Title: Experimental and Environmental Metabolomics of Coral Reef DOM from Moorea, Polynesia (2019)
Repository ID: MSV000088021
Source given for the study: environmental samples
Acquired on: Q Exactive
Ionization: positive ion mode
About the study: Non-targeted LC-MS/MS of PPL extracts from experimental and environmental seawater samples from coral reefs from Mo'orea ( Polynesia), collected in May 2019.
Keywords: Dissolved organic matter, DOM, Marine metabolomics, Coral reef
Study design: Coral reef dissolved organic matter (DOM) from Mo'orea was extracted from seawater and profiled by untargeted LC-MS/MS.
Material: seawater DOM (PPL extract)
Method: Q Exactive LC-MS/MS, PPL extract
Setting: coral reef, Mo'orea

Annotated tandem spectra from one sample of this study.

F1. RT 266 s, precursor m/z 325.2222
    133.0860(100.00) [C6H13O3+]
    75.0443(71.78) [C3H7O2+]
    115.0754(69.92) [C6H11O2+]
    191.1279(39.50) [C9H19O4+]
    99.0806(38.89) [C6H11O+]
    97.0650(37.55) [C6H9O+]
    173.1175(37.55) [C9H17O3+]
    215.1071(36.18)
    113.0598(35.67) [C6H9O2+]
    308.1516(35.18)
    145.1012(30.18) [C11H13+]
    307.1525(29.76)
    307.1247(28.34)
    325.2205(28.27) [C15H33O7+ (precursor)]
    173.0961(27.34) [C12H13O+]
    219.1007(25.22)
    261.1104(24.93)
    289.1085(24.50)
Annotation: Ion C15H33O7+, likely [M+H]+ of C15H32O7; structure open. Confidence 0.94.

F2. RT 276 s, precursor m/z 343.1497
    237.0873(100.00) [C11H13N2O4+]
    281.1135(66.36) [C13H17N2O5+ (loss of C2H6O2)]
    175.0504(58.94) [C9H7N2O2+]
    193.0609(52.05) [C9H9N2O3+]
    219.0773(45.80)
    89.0598(40.58) [C4H9O2+]
    107.0703(27.54) [C4H11O3+]
    87.0442(20.85) [C4H7O2+]
    133.0862(13.05) [C6H13O3+]
    149.0711(11.66) [C8H9N2O+]
    308.1192(11.59)
    326.1284(10.03)
    325.1412(9.31)
    261.1131(9.29)
    308.1565(9.21)
    205.1221(8.89) [C13H17O2+]
    93.0700(8.50) [C7H9+]
    279.1213(8.17)
Annotation: Ion C15H23N2O7+, likely [M+H]+ of C15H22N2O7; structure open. Class: Benzene and substituted derivatives. Confidence 0.97.

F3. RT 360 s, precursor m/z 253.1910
    236.1647(100.00) [C14H22NO2+ (loss of NH3)]
    123.0805(40.82) [C8H11O+]
    96.0808(37.40) [C6H10N+]
    253.1919(32.37) [C14H25N2O2+ (precursor)]
    95.0856(17.86) [C7H11+]
    109.0649(17.49) [C7H9O+]
    235.1701(15.14)
    114.0914(14.81) [C6H12NO+]
    217.1587(12.84)
    107.0856(12.78) [C8H11+]
    235.1335(12.50)
    175.1120(11.86) [C12H15O+ (loss of C2H10N2O)]
    159.1169(11.61) [C12H15+ (loss of C2H10N2O2)]
    125.0962(10.51) [C8H13O+]
    133.1012(10.36) [C10H13+]
    121.1012(9.40) [C9H13+]
    105.0700(9.22) [C8H9+]
    119.0856(9.14) [C9H11+]
Annotation: Composition C14H25N2O2+; not identified further. Confidence 0.97.

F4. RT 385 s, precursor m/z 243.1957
    189.1639(100.00) [C14H21+ (loss of 3 H2O)]
    95.0856(48.10) [C7H11+]
    85.0649(42.97) [C5H9O+]
    81.0701(39.50) [C6H9+]
    107.0856(33.62) [C8H11+]
    149.1326(33.30) [C11H17+ (loss of C3H10O3)]
    133.1013(32.71) [C10H13+]
    207.1745(32.23) [C14H23O+ (loss of 2 H2O)]
    99.0805(24.07) [C6H11O+]
    109.1013(20.62) [C8H13+]
    119.0856(18.18) [C9H11+]
    147.1169(17.80) [C11H15+ (loss of C3H12O3)]
    161.1326(17.21) [C12H17+ (loss of C2H10O3)]
    93.0700(16.33) [C7H9+]
    105.0700(16.20) [C8H9+]
    225.1850(14.40) [C14H25O2+ (loss of H2O)]
    121.1013(11.80) [C9H13+]
    163.1482(10.20) [C12H19+ (loss of C2H8O3)]
Annotation: Ion C14H27O3+, likely [M+H]+ of C14H26O3; structure open. Confidence 0.83.

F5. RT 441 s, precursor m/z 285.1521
    165.1276(100.00) [C11H17O+]
    285.1522(75.78) [C15H25O3S+ (precursor)]
    267.1410(52.34) [C15H23O2S+ (loss of H2O)]
    107.0856(41.11) [C8H11+]
    135.1169(35.77) [C10H15+]
    121.1013(35.64) [C9H13+]
    173.1327(32.40) [C13H17+]
    223.1517(29.66) [C14H23S+ (loss of CH2O3)]
    123.1169(27.81) [C9H15+]
    147.1170(26.05) [C11H15+]
    95.0856(24.65) [C7H11+]
    137.1326(23.39) [C10H17+]
    191.1433(22.58) [C13H19O+ (loss of C2H6O2S)]
    133.1013(21.80) [C10H13+]
    119.0856(21.11) [C9H11+]
    145.1014(21.00) [C11H13+]
    219.1747(20.32) [C15H23O+ (loss of H2O2S)]
    189.1640(19.82) [C14H21+ (loss of CH4O3S)]
Annotation: Composition C15H25O3S+; not identified further. Confidence 0.98.

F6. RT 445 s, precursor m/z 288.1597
    114.0915(100.00) [C6H12NO+]
    228.1386(64.40) [C15H18NO+ (loss of C2H4O2)]
    96.0809(53.71) [C6H10N+]
    129.0700(47.05) [C10H9+]
    175.0755(30.13) [C11H11O2+]
    107.0492(14.25) [C7H7O+]
    145.1013(13.75) [C11H13+]
    235.1696(12.20)
    253.1795(11.91)
    140.1071(11.70) [C8H14NO+]
    288.1631(9.88)
    133.0650(8.18) [C9H9O+]
    270.2222(7.22)
    147.1170(6.89) [C11H15+]
    166.0866(6.57) [C9H12NO2+]
    270.1534(6.49)
    148.1202(5.90)
    131.0492(5.79) [C9H7O+]
Annotation: Composition C17H22NO3+; not identified further. Confidence 1.00.

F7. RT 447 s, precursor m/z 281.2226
    264.1961(100.00) [C16H26NO2+ (loss of NH3)]
    151.1119(29.35) [C10H15O+]
    281.2234(28.71) [C16H29N2O2+ (precursor)]
    266.1336(17.11)
    81.0702(15.08) [C6H9+]
    263.1644(13.05)
    114.0914(11.30) [C6H12NO+]
    107.0857(10.30) [C8H11+]
    133.1014(9.39) [C10H13+]
    126.0915(9.29) [C7H12NO+]
    121.1013(9.09) [C9H13+]
    109.0650(8.53) [C7H9O+]
    95.0493(8.20) [C6H7O+]
    245.1539(8.07)
    119.0857(7.98) [C9H11+]
    149.0963(7.79) [C10H13O+]
    203.1432(7.52) [C14H19O+ (loss of C2H10N2O)]
    96.0807(7.23) [C6H10N+]
Annotation: Tentative composition C16H29N2O2+. Confidence 0.72.

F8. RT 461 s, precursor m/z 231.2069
    156.1385(100.00) [C9H18NO+ (loss of C3H9NO)]
    231.2083(18.37) [C12H27N2O2+ (precursor)]
    213.1276(16.39)
    119.0857(15.91) [C9H11+]
    173.0963(12.52)
    185.1325(12.13)
    100.0758(12.10) [C5H10NO+]
    189.1276(10.72)
    171.1170(10.57)
    95.0493(8.61) [C6H7O+]
    157.1013(7.52)
    181.1043(5.34)
    130.1591(5.21) [C8H20N+]
    143.0856(5.18)
    214.1812(4.64) [C12H24NO2+ (loss of NH3)]
    145.1012(4.51)
    189.0907(4.49)
    203.1432(4.42)
Annotation: Ion C12H27N2O2+, likely [M+H]+ of C12H26N2O2; structure open. Confidence 0.96.
Possible structures for C12H26N2O2 [M+H]+ (probability): 1,1-dibutyl-3-(3-hydroxypropyl)urea, CCCCN(CCCC)C(=O)NCCCO (0.10); other (0.90)

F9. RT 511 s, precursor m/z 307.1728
    307.1725(100.00) [C18H27O2S+ (precursor)]
    85.0650(78.47) [C5H9O+]
    217.1048(27.29) [C14H17S+ (loss of C4H10O2)]
    163.0580(4.97) [C10H11S+]
    235.1149(4.86) [C14H19OS+ (loss of C4H8O)]
    184.1248(3.88)
    177.0739(3.54) [C11H13S+]
    231.1201(3.06)
    119.0856(2.82)
    185.1322(2.75)
    289.1602(2.63)
    171.1167(2.60)
    145.1012(2.50)
    205.1046(2.48)
    159.1173(2.41)
    107.0857(2.34)
    175.0575(2.31)
    193.1044(2.28)
Annotation: Tentative composition C18H27O2S+. Confidence 0.64.

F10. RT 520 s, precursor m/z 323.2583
    107.0856(100.00) [C8H11+]
    119.0856(71.39) [C9H11+]
    161.1326(70.65) [C12H17+]
    147.1169(49.93) [C11H15+]
    95.0856(43.36) [C7H11+]
    125.0962(42.58) [C8H13O+]
    165.1276(41.85) [C11H17O+]
    121.1013(37.28) [C9H13+]
    105.0700(35.25) [C8H9+]
    163.1483(34.96) [C12H19+]
    81.0701(31.42) [C6H9+]
    159.1170(28.93) [C12H15+]
    173.1326(28.05) [C13H17+]
    109.1013(27.61) [C8H13+]
    135.0805(25.85) [C9H11O+]
    287.2372(24.60) [C20H31O+ (loss of 2 H2O)]
    183.1381(24.49) [C11H19O2+]
    133.1013(23.05) [C10H13+]
Annotation: Composition C20H35O3+; not identified further. Confidence 1.00.

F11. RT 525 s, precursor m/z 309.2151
    149.0963(100.00) [C10H13O+]
    107.0856(75.88) [C8H11+]
    309.2133(50.68) [C15H30N2NaO3+ (precursor)]
    291.1765(27.61)
    180.0632(23.12) [C7H11NNaO3+]
    131.0856(18.82) [C10H11+]
    121.1013(18.24) [C9H13+]
    123.0805(15.59) [C8H11O+]
    203.0891(11.72)
    79.0545(8.87) [C6H7+]
    91.0543(8.60) [C7H7+]
    217.1048(7.90)
    109.0650(7.80) [C7H9O+]
    93.0700(7.78) [C7H9+]
    105.0700(7.32) [C8H9+]
    161.0421(6.80)
    173.1325(5.31) [C13H17+]
    119.0856(4.62) [C9H11+]
Annotation: Ion C15H30N2NaO3+, likely [M+Na]+ of C15H30N2O3; structure open. Another ion of the same compound would help confirm this. Confidence 0.92.

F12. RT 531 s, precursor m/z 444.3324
    115.0755(100.00) [C6H11O2+]
    219.1746(92.87) [C15H23O+]
    161.1327(73.14) [C12H17+]
    121.1013(30.37) [C9H13+]
    133.1013(28.74) [C10H13+]
    123.1169(28.54) [C9H15+]
    147.1170(27.78) [C11H15+]
    97.0649(26.29) [C6H9O+]
    95.0856(24.32) [C7H11+]
    201.1641(23.95) [C15H21+]
    119.0856(22.63) [C9H11+]
    107.0855(22.27) [C8H11+]
    105.0699(22.14) [C8H9+]
    135.1170(20.63) [C10H15+]
    237.1855(20.54) [C15H25O2+]
    109.1013(20.26) [C8H13+]
    137.0963(18.73) [C9H13O+]
    109.0649(18.42) [C7H9O+]
Annotation: Ion C24H46NO6+, likely [M+NH4]+ of C24H42O6; structure open. Confidence 0.97.

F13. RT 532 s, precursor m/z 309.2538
    292.2273(100.00) [C18H30NO2+ (loss of NH3)]
    309.2526(42.99) [C18H33N2O2+ (precursor)]
    179.1431(25.39) [C12H19O+]
    114.0914(15.87) [C6H12NO+]
    196.1697(14.21) [C12H22NO+]
    95.0856(13.40) [C7H11+]
    126.0914(12.65) [C7H12NO+]
    98.0965(7.76) [C6H12N+]
    264.2323(7.25) [C17H30NO+ (loss of CH3NO)]
    291.1750(6.19)
    81.0701(5.18) [C6H9+]
    109.1012(5.09) [C8H13+]
    96.0808(4.35) [C6H10N+]
    107.0855(4.19) [C8H11+]
    149.0962(3.65)
    161.1326(3.33)
    179.1077(3.22)
    121.1012(3.15)
Annotation: Composition C18H33N2O2+; not identified further. Confidence 0.98.

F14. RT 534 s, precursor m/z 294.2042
    294.2035(100.00) [C15H29NNaO3+ (precursor)]
    171.1381(30.75) [C10H19O2+]
    95.0493(2.66) [C6H7O+]
    203.1073(2.56)
    259.1695(2.18)
    189.1273(1.85) [C13H17O+]
    169.0861(1.58) [C9H13O3+]
    231.1375(1.44)
    276.2006(1.43)
    151.0751(1.36) [C9H11O2+]
    119.0856(1.34) [C9H11+]
    249.1522(1.32)
    93.0699(1.32) [C7H9+]
    95.0857(1.27) [C7H11+]
    249.2131(1.20)
    133.1013(1.19)
    252.1386(1.17)
    107.0856(1.16)
Annotation: Ion C15H29NNaO3+, likely [M+Na]+ of C15H29NO3; structure open. Another ion of the same compound would help confirm this. Confidence 0.92.

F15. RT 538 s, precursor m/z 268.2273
    268.2271(100.00) [C16H30NO2+ (precursor)]
    126.0914(38.38) [C7H12NO+]
    114.0914(34.01) [C6H12NO+]
    98.0965(24.52) [C6H12N+]
    95.0856(16.38) [C7H11+]
    81.0701(14.20) [C6H9+]
    250.2165(11.88) [C16H28NO+ (loss of H2O)]
    96.0808(11.61) [C6H10N+]
    236.1647(9.63)
    123.0804(5.07) [C8H11O+]
    137.1325(3.55) [C10H17+]
    240.2323(3.49) [C15H30NO+ (loss of CO)]
    155.1431(3.45) [C10H19O+]
    152.1071(2.60) [C9H14NO+]
    250.1809(2.22)
    79.0544(2.17) [C6H7+]
    137.0962(2.15) [C9H13O+]
    84.0809(2.09) [C5H10N+]
Annotation: Composition C16H30NO2+; not identified further. Confidence 0.99.

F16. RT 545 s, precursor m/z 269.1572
    201.1638(100.00) [C15H21+ (loss of H4O2S)]
    173.1326(48.90) [C13H17+ (loss of C2H8O2S)]
    251.1464(31.86) [C15H23OS+ (loss of H2O)]
    202.1716(24.57) [C15H22+•]
    159.1169(15.06) [C12H15+]
    145.1012(10.00) [C11H13+]
    147.1169(6.65) [C11H15+]
    131.0856(5.37) [C10H11+]
    119.0855(5.36) [C9H11+]
    203.1795(5.29) [C15H23+ (loss of H2O2S)]
    172.1246(5.28)
    269.1563(4.60) [C15H25O2S+ (precursor)]
    95.0856(4.35) [C7H11+]
    133.1012(4.17) [C10H13+]
    175.1481(4.09) [C13H19+ (loss of C2H6O2S)]
    187.1482(4.09) [C14H19+ (loss of CH6O2S)]
    107.0856(3.07)
    149.1327(2.20)
Annotation: Tentative composition C15H25O2S+. Confidence 0.88.

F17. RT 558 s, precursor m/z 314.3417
    314.3420(100.00) [C20H44NO+ (precursor)]
    186.2217(30.49) [C12H28N+]
    153.0547(3.96)
    111.1169(3.86) [C8H15+]
    158.1906(3.33) [C10H24N+]
    83.0857(2.56) [C6H11+]
    125.0598(1.94)
    81.0702(1.55) [C6H9+]
    107.0855(1.41)
    95.0856(1.37) [C7H11+]
    279.1956(1.20)
    97.1011(1.10)
    109.1010(1.00)
    129.1272(0.98)
    296.3306(0.90)
    84.0445(0.88)
    125.0958(0.84)
    279.2314(0.83)
Annotation: Tentative composition C20H44NO+. Confidence 0.89.

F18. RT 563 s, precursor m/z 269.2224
    156.1385(100.00) [C9H18NO+]
    149.0963(30.57)
    121.1012(19.14) [C9H13+]
    269.2197(15.98) [C15H29N2O2+ (precursor)]
    177.0910(15.65)
    100.0758(12.49) [C5H10NO+]
    209.1169(10.70)
    95.0856(9.42) [C7H11+]
    109.1013(8.67) [C8H13+]
    159.1169(8.28) [C12H15+]
    107.0856(7.20) [C8H11+]
    133.1012(6.87) [C10H13+]
    201.1639(6.59)
    147.1170(6.44) [C11H15+]
    139.0755(6.08) [C8H11O2+]
    151.1119(6.05) [C10H15O+]
    173.1325(5.58) [C13H17+ (loss of C2H12N2O2)]
    93.0700(5.56) [C7H9+]
Annotation: Composition C15H29N2O2+; not identified further. Another ion of the same compound would help confirm this. Confidence 0.94.

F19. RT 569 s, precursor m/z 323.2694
    306.2432(100.00) [C19H32NO2+ (loss of NH3)]
    193.1589(43.03) [C13H21O+]
    210.1855(26.80) [C13H24NO+]
    95.0856(21.92) [C7H11+]
    114.0915(20.89) [C6H12NO+]
    126.0915(14.22) [C7H12NO+]
    181.1224(11.66) [C11H17O2+]
    109.1013(10.72) [C8H13+]
    83.0857(10.70) [C6H11+]
    305.2131(9.77)
    287.2010(9.76)
    121.1013(9.68) [C9H13+]
    107.0856(9.17) [C8H11+]
    98.0965(9.06) [C6H12N+]
    278.2481(8.34) [C18H32NO+ (loss of CH3NO)]
    135.1170(7.57) [C10H15+]
    81.0701(7.43) [C6H9+]
    133.1013(7.03) [C10H13+]
Annotation: Composition C19H35N2O2+; not identified further. Confidence 0.96.

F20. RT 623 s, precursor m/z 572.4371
    89.0598(100.00) [C4H9O2+]
    133.0860(55.76) [C6H13O3+]
    85.1014(17.94) [C6H13+]
    177.1125(15.73) [C8H17O4+]
    87.0442(7.13) [C4H7O2+]
    117.0912(6.65) [C6H13O2+]
    415.2537(5.26) [C18H39O10+]
    107.0857(4.90) [C8H11+]
    121.1014(4.38) [C9H13+]
    555.4109(4.38) [C28H59O10+ (loss of NH3)]
    109.0647(4.33) [C7H9O+]
    221.1377(3.79)
    273.2431(3.61)
    165.0913(3.48)
    93.0698(3.28)
    229.2166(3.24)
    149.0966(3.07)
    105.0700(2.88)
Annotation: Ion C28H62NO10+, likely [M+NH4]+ of C28H58O10; structure open. Class: Organooxygen compounds. Confidence 0.94.
Possible structures for C28H58O10 [M+NH4]+ (probability): CCCCCCCCCCOCCOCCOCCOCCOCCOCCOCCOCCOCCO (0.46); CC(C)CCCCCCCOCCOCCOCCOCCOCCOCCOCCOCCOCCO (0.05); other (0.49)

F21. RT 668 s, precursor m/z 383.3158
    201.1639(100.00) [C15H21+]
    161.1326(89.11) [C12H17+]
    145.1013(37.67) [C11H13+]
    219.1747(34.35)
    95.0856(33.72) [C7H11+]
    237.1851(32.84) [C15H25O2+]
    159.1170(28.17) [C12H15+]
    111.1169(25.98) [C8H15+]
    203.1796(23.52) [C15H23+]
    105.0700(22.33) [C8H9+]
    109.1013(20.30) [C8H13+]
    107.0856(19.67) [C8H11+]
    119.0857(16.69) [C9H11+]
    121.1013(12.85) [C9H13+]
    81.0701(12.19) [C6H9+]
    93.0700(11.40) [C7H9+]
    133.1012(9.70) [C10H13+]
    113.0962(9.06) [C7H13O+]
Annotation: Tentative composition C23H43O4+. Confidence 0.87.

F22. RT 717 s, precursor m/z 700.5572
    89.0598(100.00) [C4H9O2+]
    154.1229(55.52) [C9H16NO+]
    133.0862(54.59) [C6H13O3+]
    85.1015(20.73) [C6H13+]
    177.1119(16.39) [C8H17O4+]
    416.3540(15.75)
    274.2009(14.92) [C14H28NO4+]
    109.1011(14.04) [C8H13+]
    85.0762(12.98)
    117.0909(8.37) [C6H13O2+]
    111.1172(8.35) [C8H15+]
    83.0857(6.85) [C6H11+]
    97.1015(6.46) [C7H13+]
    187.1476(5.94) [C14H19+]
    95.8773(5.74)
    96.8578(5.42)
Annotation: Composition C36H78NO11+; not identified further. Confidence 0.99.

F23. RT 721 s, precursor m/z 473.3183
    361.1932(100.00) [C21H30O3P+]
    305.1305(42.63) [C17H22O3P+]
    417.2557(35.38) [C25H38O3P+ (loss of C4H8)]
    249.0677(26.81) [C13H14O3P+]
    473.3181(6.46) [C29H46O3P+ (precursor)]
Annotation: Ion C29H46O3P+, likely [M+H]+ of C29H45O3P; structure open. Class: Benzene and substituted derivatives. Confidence 0.93.
Possible structures for C29H45O3P [M+H]+ (probability): CC(C)(C)c1ccc(OP(C)(=O)Oc2ccc(C(C)(C)C)cc2C(C)(C)C)c(C(C)(C)C)c1 (0.25); bis(2,4-ditert-butylphenyl) methyl phosphite, COP(Oc1ccc(C(C)(C)C)cc1C(C)(C)C)Oc1ccc(C(C)(C)C)cc1C(C)(C)C (0.14); Cc1cc(C(C)(C)C)c(OP(O)Oc2ccc(C(C)(C)C)cc2C(C)(C)C)c(C(C)(C)C)c1 (0.11); other (0.50)

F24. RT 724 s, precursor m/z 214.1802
    196.1697(100.00) [C12H22NO+ (loss of H2O)]
    214.1803(34.89) [C12H24NO2+ (precursor)]
    95.0856(11.33) [C7H11+]
    81.0701(9.47) [C6H9+]
    173.0823(6.18)
    161.1326(5.92) [C12H17+ (loss of 2 H2O + NH3)]
    178.1591(5.29) [C12H20N+ (loss of 2 H2O)]
    149.1326(4.24)
    132.0557(4.00)
    84.0809(3.64)
    83.0857(3.07) [C6H11+]
    119.0857(2.69) [C9H11+ (loss of C3H13NO2)]
    109.1013(2.64) [C8H13+]
    93.0701(2.17) [C7H9+]
    97.0649(2.10) [C6H9O+]
    174.0902(2.07)
    133.1015(2.06) [C10H13+ (loss of C2H11NO2)]
    79.0544(2.05) [C6H7+]
Annotation: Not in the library, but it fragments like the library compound (CCCC(C)CC(CN)CC(=O)O) offset by +26.0157 = +C2H2. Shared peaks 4, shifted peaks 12. Likely C12H23NO2, observed as [M+H]+. Treat the relationship as a lead only.

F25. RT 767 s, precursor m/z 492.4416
    172.1334(100.00) [C9H18NO2+]
    154.1229(75.44) [C9H16NO+]
    492.4438(48.46) [C31H58NO3+ (precursor)]
    357.1477(29.00)
    474.4325(17.96)
    109.1013(17.46) [C8H13+]
    95.0856(6.13) [C7H11+]
    457.4035(6.12) [C31H53O2+ (loss of H2O + NH3)]
    137.0965(4.97) [C9H13O+]
    210.1857(4.58) [C13H24NO+]
    91.8899(3.80)
    119.0856(3.75)
    456.4199(3.22)
    111.1173(3.19)
    81.0702(2.93)
    93.0700(2.44)
Annotation: Tentative composition C31H58NO3+. Confidence 0.87.
